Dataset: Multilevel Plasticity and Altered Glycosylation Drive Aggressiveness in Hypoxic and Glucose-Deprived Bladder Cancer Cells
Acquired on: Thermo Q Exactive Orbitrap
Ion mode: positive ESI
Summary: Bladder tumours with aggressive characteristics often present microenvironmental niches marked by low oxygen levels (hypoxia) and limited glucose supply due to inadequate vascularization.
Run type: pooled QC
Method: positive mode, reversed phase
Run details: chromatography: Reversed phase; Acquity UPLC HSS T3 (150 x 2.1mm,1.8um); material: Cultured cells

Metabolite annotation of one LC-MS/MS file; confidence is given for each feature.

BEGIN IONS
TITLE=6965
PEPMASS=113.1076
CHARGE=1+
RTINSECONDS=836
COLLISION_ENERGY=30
58.066 100 C3H8N+ (C3H5N lost)
67.973 3
69.071 20 C5H9+ (CH4N2 lost)
72.082 14 C4H10N+ (C2H3N lost)
79.055 40
85.077 17 C4H9N2+ (C2H4 lost)
95.109 3
96.081 26 C6H10N+ (NH3 lost)
97.065 7
113.108 84 C6H13N2+ precursor
END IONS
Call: C6H13N2+; most likely C6H12N2 as [M+H]+. No structure assigned.

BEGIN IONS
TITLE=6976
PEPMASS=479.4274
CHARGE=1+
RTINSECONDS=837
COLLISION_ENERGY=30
55.055 37 C4H7+
57.071 53 C4H9+
67.055 51 C5H7+
69.071 70 C5H9+
71.086 33 C5H11+
81.071 100 C6H9+
83.086 44 C6H11+
93.070 29 C7H9+
95.086 95 C7H11+
97.102 34 C7H13+
107.086 25 C8H11+
109.102 59 C8H13+
123.117 38 C9H15+
479.427 80 C31H59OS+ precursor
END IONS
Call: The ion is best explained as C31H59OS+.

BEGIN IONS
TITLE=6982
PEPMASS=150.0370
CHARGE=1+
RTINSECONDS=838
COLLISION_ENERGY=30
65.039 1 C5H5+ (C3H3NS lost)
109.011 11 C6H5S+ (C2H3N lost)
150.037 100 C8H8NS+ precursor
END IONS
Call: The ion is C8H8NS+. Class: Benzothiazoles.
